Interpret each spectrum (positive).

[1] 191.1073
1. 67.055 -> I=45 C5H7+
2. 91.054 -> I=122 C7H7+
3. 93.070 -> I=68 C7H9+ (C5H6O2 lost)
4. 99.044 -> I=33
5. 105.070 -> I=103 C8H9+ (C4H6O2 lost)
6. 107.086 -> I=35
7. 110.009 -> I=32
8. 117.070 -> I=70 C9H9+ (C3H6O2 lost)
9. 119.049 -> I=275 C8H7O+ (C4H8O lost)
10. 119.086 -> I=67 C9H11+ (C3H4O2 lost)
11. 121.102 -> I=34
12. 128.020 -> I=84
13. 129.071 -> I=48 C10H9+ (C2H6O2 lost)
14. 131.086 -> I=999 C10H11+ (C2H4O2 lost)
15. 132.089 -> I=110
16. 133.065 -> I=55 C9H9O+ (C3H6O lost)
17. 133.102 -> I=503 C10H13+ (C2H2O2 lost)
18. 145.102 -> I=411 C11H13+ (CH2O2 lost)
19. 146.060 -> I=230
20. 147.081 -> I=52 C10H11O+ (C2H4O lost)
21. 147.117 -> I=57 C11H15+ (CO2 lost)
22. 149.096 -> I=87 C10H13O+ (C2H2O lost)
23. 163.076 -> I=32
24. 163.112 -> I=60 C11H15O+ (CO lost)
25. 164.107 -> I=36
26. 173.097 -> I=106 C12H13O+ (H2O lost)
27. 175.112 -> I=41
28. 191.107 -> I=456 C12H15O2+ precursor
-> Composition C12H15O2+; not identified further. Possibly formed in the source. (p = 0.99). tR 2.5 min.

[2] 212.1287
1. 70.066 -> I=30
2. 87.044 -> I=25
3. 88.076 -> I=23
4. 124.076 -> I=999 C7H10NO+ (C4H8O2 lost)
5. 125.079 -> I=78
6. 126.092 -> I=57 C7H12NO+ (C4H6O2 lost)
7. 138.092 -> I=183 C8H12NO+ (C3H6O2 lost)
8. 166.123 -> I=53 C10H16NO+ (CH2O2 lost)
9. 168.102 -> I=24
10. 176.107 -> I=40 C11H14NO+ (2 H2O lost)
11. 194.118 -> I=72 C11H16NO2+ (H2O lost)
12. 212.129 -> I=183 C11H18NO3+ precursor
-> Composition C11H18NO3+; not identified further. (p = 1.00). tR 2.5 min.

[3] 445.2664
1. 70.066 -> I=42 C4H8N+
2. 72.081 -> I=225 C4H10N+
3. 84.081 -> I=27
4. 86.097 -> I=999 C5H12N+
5. 87.100 -> I=57
6. 118.087 -> I=29
7. 127.087 -> I=45 C6H11N2O+
8. 129.103 -> I=22
9. 142.087 -> I=47 C7H12NO2+
10. 169.097 -> I=32
11. 185.165 -> I=35
12. 187.108 -> I=612 C8H15N2O3+
13. 188.112 -> I=47
14. 215.103 -> I=369 C9H15N2O4+
15. 216.107 -> I=38
16. 231.171 -> I=321 C11H23N2O3+
17. 232.174 -> I=45
18. 328.187 -> I=51 C15H26N3O5+
-> Ion C20H37N4O7+, likely [M+H]+ of C20H36N4O7; structure open. Class: Polypeptides. (p = 1.00). tR 2.5 min.
Chance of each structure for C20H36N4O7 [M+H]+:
CC(C)CC(NC(=O)C(NC(=O)C(N)CC(=O)O)C(C)C)C(=O)NC(C(=O)O)C(C)C (in silico): 0.16
CCC(C)C(NC(=O)C(NC(=O)C(N)CC(=O)O)C(C)C)C(=O)NC(C(=O)O)C(C)C (in silico): 0.03
other: 0.81

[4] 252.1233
1. 71.050 -> I=58 C4H7O+ from *C(=O)CCC
2. 119.050 -> I=52 C8H7O+
3. 120.081 -> I=343 C8H10N+ phenylalanine immonium
4. 121.084 -> I=23
5. 123.044 -> I=60 C7H7O2+
6. 136.076 -> I=999 C8H10NO+ tyrosine immonium
7. 137.079 -> I=88
8. 146.060 -> I=43
9. 147.044 -> I=58 C9H7O2+
10. 165.055 -> I=447 C9H9O3+ from *C(Cc1ccc(O)cc1)C(=O)O
11. 166.058 -> I=47
12. 182.082 -> I=599 C9H12NO3+ from *NC(Cc1ccc(O)cc1)C(=O)O
13. 183.085 -> I=51
14. 188.071 -> I=103
15. 206.082 -> I=331
16. 206.118 -> I=76 C12H16NO2+ (CH2O2 lost)
17. 207.085 -> I=44
18. 236.038 -> I=32
-> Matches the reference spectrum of Tyr-C4:0. Formula C13H17NO4, ion [M+H]+, structure CCCC(=O)NC(Cc1ccc(O)cc1)C(=O)O. tR 2.5 min.

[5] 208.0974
1. 120.081 -> I=999 C8H10N+ phenylalanine immonium
2. 121.084 -> I=87
3. 162.091 -> I=125 C10H12NO+ (CH2O2 lost)
4. 166.086 -> I=273 C9H12NO2+ (C2H2O lost)
5. 167.090 -> I=26
-> [M+H]+, C11H13NO3, c1cccc(CC(NC(C)=O)C(=O)O)c1, N-acetylphenylalanine [level 2]. tR 2.6 min.

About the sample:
Species: Homo sapiens
MS platform: Q Exactive
Preparation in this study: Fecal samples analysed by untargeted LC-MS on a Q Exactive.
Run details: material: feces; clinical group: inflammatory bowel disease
Dataset: IBD Stool Samples Metabolomics
